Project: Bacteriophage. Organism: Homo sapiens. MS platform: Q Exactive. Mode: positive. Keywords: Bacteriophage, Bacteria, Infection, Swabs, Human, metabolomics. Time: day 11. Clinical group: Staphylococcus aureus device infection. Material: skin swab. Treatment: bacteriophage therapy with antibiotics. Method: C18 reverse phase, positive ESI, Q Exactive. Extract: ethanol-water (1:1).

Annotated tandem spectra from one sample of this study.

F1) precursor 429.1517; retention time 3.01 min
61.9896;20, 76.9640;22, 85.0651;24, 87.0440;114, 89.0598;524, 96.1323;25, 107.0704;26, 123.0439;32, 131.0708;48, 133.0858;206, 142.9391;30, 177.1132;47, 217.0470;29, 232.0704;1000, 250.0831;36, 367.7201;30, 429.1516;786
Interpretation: C21H26NaO8+; most likely C21H26O8 as [M+Na]+. No structure assigned. Estimated probability 0.95.
Structure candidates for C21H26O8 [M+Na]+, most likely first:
  COc1cc(C(O)C(CO)Oc2c(OC)cc(C=CCO)cc2OC)ccc1O (0.45)
  COc1cc(C(O)C(C)Oc2c(OC)cc(C=CCO)cc2OC)cc(O)c1O (in silico) (0.03)
  other (0.52)
Assigned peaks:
  87.0440: C4H7O2+
  89.0598: C4H9O2+
  131.0708: C6H11O3+
  133.0858: C6H13O3+
  232.0704: C11H13NaO4+•
  429.1516: C21H26NaO8+ (precursor)

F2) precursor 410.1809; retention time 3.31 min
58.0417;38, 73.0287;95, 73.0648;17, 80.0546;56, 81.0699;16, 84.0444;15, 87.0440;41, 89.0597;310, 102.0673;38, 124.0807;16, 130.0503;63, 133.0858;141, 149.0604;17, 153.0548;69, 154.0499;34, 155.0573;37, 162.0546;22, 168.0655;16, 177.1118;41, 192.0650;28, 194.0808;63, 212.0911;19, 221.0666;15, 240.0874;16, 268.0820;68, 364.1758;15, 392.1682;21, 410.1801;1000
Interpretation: Formula only (level 4): C20H27NO8, [M+H]+.
Assigned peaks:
  73.0287: C3H5O2+
  73.0648: C4H9O+
  81.0699: C6H9+
  84.0444: C4H6NO+
  87.0440: C4H7O2+
  89.0597: C4H9O2+
  130.0503: C5H8NO3+
  133.0858: C6H13O3+
  149.0604: C9H9O2+
  153.0548: C8H9O3+
  154.0499: C7H8NO3+
  155.0573: C7H9NO3+•
  162.0546: C9H8NO2+
  168.0655: C8H10NO3+
  177.1118: C8H17O4+
  192.0650: C10H10NO3+
  194.0808: C10H12NO3+
  212.0911: C10H14NO4+ (loss of C10H14O4)
  240.0874: C11H14NO5+ (loss of C9H14O3)
  268.0820: C12H14NO6+ (loss of C8H14O2)
  364.1758: C19H26NO6+ (loss of CH2O2)
  410.1801: C20H28NO8+ (precursor)

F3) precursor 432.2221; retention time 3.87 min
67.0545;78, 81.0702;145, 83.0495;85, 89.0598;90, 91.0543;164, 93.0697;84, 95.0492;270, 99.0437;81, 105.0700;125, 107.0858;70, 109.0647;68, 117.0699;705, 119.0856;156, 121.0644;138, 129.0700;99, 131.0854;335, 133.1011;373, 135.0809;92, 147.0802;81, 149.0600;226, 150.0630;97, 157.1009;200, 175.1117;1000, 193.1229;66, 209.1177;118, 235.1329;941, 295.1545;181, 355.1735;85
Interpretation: C20H34NO9+; most likely C20H30O9 as [M+NH4]+. No structure assigned. Estimated probability 0.95.
Assigned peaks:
  67.0545: C5H7+
  81.0702: C6H9+
  83.0495: C5H7O+
  89.0598: C4H9O2+
  91.0543: C7H7+
  93.0697: C7H9+
  95.0492: C6H7O+
  99.0437: C5H7O2+
  105.0700: C8H9+
  107.0858: C8H11+
  109.0647: C7H9O+
  117.0699: C9H9+
  119.0856: C9H11+
  121.0644: C8H9O+
  129.0700: C10H9+
  131.0854: C10H11+
  133.1011: C10H13+
  135.0809: C9H11O+
  147.0802: C10H11O+
  149.0600: C9H9O2+
  157.1009: C12H13+
  175.1117: C12H15O+
  193.1229: C12H17O2+
  209.1177: C12H17O3+
  235.1329: C14H19O3+ (loss of C6H15NO6)
  295.1545: C16H23O5+ (loss of C4H11NO4)

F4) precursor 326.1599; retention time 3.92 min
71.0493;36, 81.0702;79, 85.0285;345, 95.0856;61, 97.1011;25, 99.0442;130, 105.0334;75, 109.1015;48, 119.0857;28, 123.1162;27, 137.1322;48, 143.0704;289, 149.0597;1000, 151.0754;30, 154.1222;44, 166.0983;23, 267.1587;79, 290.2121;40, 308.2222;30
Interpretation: C16H24NO6+; most likely C16H20O6 as [M+NH4]+. No structure assigned. Estimated probability 0.94.
Structure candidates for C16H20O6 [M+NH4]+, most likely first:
  CC(=O)CCC(=O)OCCOCCOC(=O)c1ccccc1 (in silico) (0.20)
  other (0.80)
Assigned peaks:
  81.0702: C6H9+
  85.0285: C4H5O2+
  95.0856: C7H11+
  99.0442: C5H7O2+
  105.0334: C7H5O+
  109.1015: C8H13+
  137.1322: C10H17+ (loss of C6H7NO6)
  143.0704: C7H11O3+ (loss of C9H13NO3)
  149.0597: C9H9O2+ (loss of C7H15NO4)
  154.1222: C9H16NO+ (loss of C7H8O5)
  267.1587: C15H23O4+ (loss of CHNO2)

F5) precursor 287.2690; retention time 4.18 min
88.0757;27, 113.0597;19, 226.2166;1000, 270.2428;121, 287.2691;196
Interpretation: C16H35N2O2+; most likely C16H34N2O2 as [M+H]+. No structure assigned. Estimated probability 0.99.
Structure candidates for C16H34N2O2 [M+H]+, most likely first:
  N-[2-(2-hydroxyethylamino)ethyl]dodecanamide, CCCCCCCCCCCC(=O)NCCNCCO (0.23)
  other (0.77)
Assigned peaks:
  226.2166: C14H28NO+ (loss of C2H7NO)
  270.2428: C16H32NO2+ (loss of NH3)
  287.2691: C16H35N2O2+ (precursor)
